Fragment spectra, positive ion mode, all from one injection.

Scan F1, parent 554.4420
340.3211; 100% (C21H42NO2+)
554.4434; 46% (C32H60NO6+ (precursor))
123.1171; 23% (C9H15+)
283.2635; 14% (C18H35O2+)
102.0917; 7% (C5H12NO+)
366.3373; 4% (C23H44NO2+)
81.0704; 3%
115.0391; 3%
300.2899; 3%
Result: The ion is C32H60NO6+. Retention 7.8 min.

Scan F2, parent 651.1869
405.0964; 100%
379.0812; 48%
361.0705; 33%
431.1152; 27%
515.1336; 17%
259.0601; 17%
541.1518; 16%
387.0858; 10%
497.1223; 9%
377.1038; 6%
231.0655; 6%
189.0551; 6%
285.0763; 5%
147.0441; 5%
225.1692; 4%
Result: Unknown. Retention 6.2 min.

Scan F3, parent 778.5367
184.0735; 100%
146.9819; 57% (C2H5NaO4P+)
595.4703; 47%
86.0970; 24% (C5H12N+)
778.5341; 19% (C42H78NNaO8P+ (precursor))
719.4619; 19% (C39H69NaO8P+)
573.4876; 14% (C37H65O4+)
500.3950; 6%
514.4120; 3%
236.1499; 2%
Result: The ion is C42H78NNaO8P+. Retention 7.8 min.

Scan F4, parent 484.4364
484.4362; 100% (C29H58NO4+ (precursor))
340.3211; 73% (C21H42NO2+)
73.0291; 13% (C3H5O2+)
283.2633; 12% (C18H35O2+)
300.2896; 9% (C18H38NO2+)
123.1173; 5% (C9H15+)
129.0911; 5% (C7H13O2+)
62.0609; 4% (C2H8NO+)
102.0916; 3% (C5H12NO+)
103.0759; 2%
85.0653; 2%
59.0498; 2%
Result: The ion is C29H58NO4+. Likely class: Fatty Acyls. Retention 7.5 min.

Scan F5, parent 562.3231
203.1796; 100% (C15H23+)
119.0859; 62% (C9H11+)
109.1016; 42% (C8H13+)
147.1169; 40% (C11H15+)
145.0496; 38% (C6H9O4+)
85.0290; 35% (C4H5O2+)
133.1012; 30% (C10H13+)
95.0860; 28% (C7H11+)
123.1171; 28% (C9H15+)
105.0703; 22% (C8H9+)
121.1015; 21% (C9H13+)
81.0705; 19% (C6H9+)
127.0392; 14% (C6H7O3+)
161.1326; 14% (C12H17+)
69.0707; 12% (C5H9+)
107.0860; 12% (C8H11+)
163.0607; 11% (C6H11O5+)
111.1170; 11% (C8H15+)
93.0705; 10% (C7H9+)
97.0290; 7% (C5H5O2+)
175.1482; 4% (C13H19+)
109.0287; 3%
Result: Ion C27H48NO11+, likely [M+NH4]+ of C27H44O11; structure open. Retention 6.3 min.

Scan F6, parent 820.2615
147.0441; 100% (C9H7O2+)
257.0808; 92% (C15H13O4+)
405.0966; 44% (C23H17O7+)
163.0388; 28% (C9H7O3+)
667.1781; 24%
273.0745; 21%
361.0706; 19% (C21H13O6+)
259.0601; 17% (C14H11O5+)
557.1459; 16% (C31H25O10+)
285.0756; 16% (C16H13O5+)
387.0866; 11% (C23H15O6+)
165.0549; 11% (C9H9O3+)
431.1119; 11% (C25H19O7+)
651.1864; 11% (C37H31O11+)
379.0819; 11% (C21H15O7+)
531.1288; 10% (C29H23O10+)
421.0919; 10% (C23H17O8+)
231.0652; 9% (C13H11O4+)
403.0825; 9% (C23H15O7+)
541.1494; 8% (C31H25O9+)
149.0601; 8% (C9H9O2+)
257.0552; 7%
Result: Ion C45H42NO14+, likely [M+NH4]+ of C45H38O14; structure open. Retention 5.9 min.

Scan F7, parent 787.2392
147.0441; 100% (C9H7O2+)
257.0807; 47% (C15H13O4+)
131.0492; 25% (C9H7O+)
149.0596; 19% (C9H9O2+)
405.0982; 18% (C23H17O7+)
241.0851; 14% (C15H13O3+)
285.0760; 13% (C16H13O5+)
361.0692; 13%
259.0604; 9% (C14H11O5+)
393.0976; 9% (C22H17O7+)
165.0542; 9% (C9H9O3+)
231.0665; 9%
387.0871; 8% (C23H15O6+)
651.1840; 8%
395.1129; 7% (C22H19O7+)
515.1334; 7% (C29H23O9+)
377.1025; 7% (C22H17O6+)
389.1015; 6% (C23H17O6+)
421.1265; 6%
497.1225; 6% (C29H21O8+)
431.1112; 5%
163.0388; 5% (C9H7O3+)
Result: Ion C45H39O13+, likely [M+H]+ of C45H38O13; structure open. Retention 6.2 min.

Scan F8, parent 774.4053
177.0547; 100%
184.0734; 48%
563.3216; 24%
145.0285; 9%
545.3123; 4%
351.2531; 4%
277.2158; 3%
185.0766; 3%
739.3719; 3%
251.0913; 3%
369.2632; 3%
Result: No confident match or formula. Retention 7.7 min.

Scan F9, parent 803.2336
147.0441; 100% (C9H7O2+)
257.0807; 58% (C15H13O4+)
163.0390; 43% (C9H7O3+)
405.0970; 25% (C23H17O7+)
273.0756; 21% (C15H13O5+)
361.0700; 20% (C21H13O6+)
285.0758; 19% (C16H13O5+)
165.0546; 17% (C9H9O3+)
259.0602; 16% (C14H11O5+)
149.0598; 14% (C9H9O2+)
393.0967; 12% (C22H17O7+)
131.0494; 11% (C9H7O+)
379.0814; 10% (C21H15O7+)
231.0654; 10% (C13H11O4+)
421.0872; 10%
387.0859; 9% (C23H15O6+)
667.1800; 9% (C37H31O12+)
403.0806; 9% (C23H15O7+)
431.1128; 8% (C25H19O7+)
557.1437; 7% (C31H25O10+)
301.0706; 6% (C16H13O6+)
395.1153; 6%
Result: Ion C45H39O14+, likely [M+H]+ of C45H38O14; structure open. Retention 5.9 min.
Candidates for C45H38O14 [M+H]+, with the chance of each: 30% Oc1ccc2c(c1)OC(c1ccc(O)c(O)c1)CC2c1c(O)cc(O)c2c1OC(c1ccc(O)c(O)c1)C(O)C2c1c(O)ccc2c1OC(c1ccc(O)c(O)c1)CC2; 70% not listed

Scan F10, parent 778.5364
146.9818; 100% (C2H5NaO4P+)
595.4697; 86%
86.0970; 34% (C5H12N+)
719.4623; 33% (C39H69NaO8P+)
778.5353; 29% (C42H78NNaO8P+ (precursor))
573.4874; 23%
184.0732; 13%
500.3951; 8%
463.2221; 5% (C23H37NaO6P+)
236.1493; 4% (C10H22NO5+)
514.4089; 3%
95.0860; 3%
81.0704; 3%
109.1017; 3%
482.3840; 2%
57.0707; 2%
164.9917; 2%
Result: Ion C42H78NNaO8P+, likely [M+Na]+ of C42H78NO8P; structure open. Likely class: Glycerophospholipids. Retention 8.3 min.

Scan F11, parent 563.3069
85.0290; 100% (C4H5O2+)
135.1169; 99% (C10H15+)
203.1794; 99% (C15H23+)
145.0496; 70% (C6H9O4+)
133.1013; 57% (C10H13+)
127.0391; 44% (C6H7O3+)
107.0859; 40% (C8H11+)
119.0858; 39% (C9H11+)
109.1015; 33% (C8H13+)
95.0860; 33% (C7H11+)
221.1898; 32% (C15H25O+)
147.1168; 30% (C11H15+)
81.0705; 30% (C6H9+)
163.0602; 25% (C6H11O5+)
97.0289; 23% (C5H5O2+)
123.1169; 20% (C9H15+)
161.1325; 19% (C12H17+)
105.0703; 19% (C8H9+)
71.0499; 18% (C4H7O+)
143.1068; 16% (C8H15O2+)
121.1015; 15% (C9H13+)
93.0704; 14% (C7H9+)
Result: The ion is C27H47O12+. Retention 6.0 min.

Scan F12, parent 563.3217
177.0547; 100% (C10H9O3+)
563.3215; 93% (C31H47O9+ (precursor))
277.2164; 17% (C18H29O2+)
121.1014; 14% (C9H13+)
135.1169; 11% (C10H15+)
95.0860; 10% (C7H11+)
81.0705; 10% (C6H9+)
133.1013; 10% (C10H13+)
67.0550; 8% (C5H7+)
259.2055; 8% (C18H27O+)
147.1168; 8% (C11H15+)
93.0704; 7% (C7H9+)
145.0285; 7% (C9H5O2+)
351.2524; 6% (C21H35O4+)
107.0859; 6% (C8H11+)
161.1324; 6% (C12H17+)
109.1016; 5% (C8H13+)
119.0858; 5% (C9H11+)
195.0652; 5% (C10H11O4+)
159.1168; 5% (C12H15+)
91.0548; 4% (C7H7+)
145.1011; 4% (C11H13+)
Result: The ion is C31H47O9+. Retention 7.7 min.

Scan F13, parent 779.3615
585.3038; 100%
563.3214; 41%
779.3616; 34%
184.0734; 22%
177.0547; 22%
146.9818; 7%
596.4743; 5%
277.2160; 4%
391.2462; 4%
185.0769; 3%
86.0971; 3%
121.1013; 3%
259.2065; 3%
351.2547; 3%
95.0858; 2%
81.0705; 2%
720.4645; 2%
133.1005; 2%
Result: Not annotated. Retention 7.7 min.

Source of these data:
Organism or sample type: Squamellaria kajewskii
MS platform: Orbitrap Fusion
Study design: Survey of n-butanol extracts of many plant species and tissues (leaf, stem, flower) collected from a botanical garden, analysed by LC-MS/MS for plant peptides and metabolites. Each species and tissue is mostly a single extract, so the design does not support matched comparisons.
Material: leaf
Setting: botanical garden, adult live plants
Dataset: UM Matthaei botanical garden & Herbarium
Keywords: Plant peptides
Accession: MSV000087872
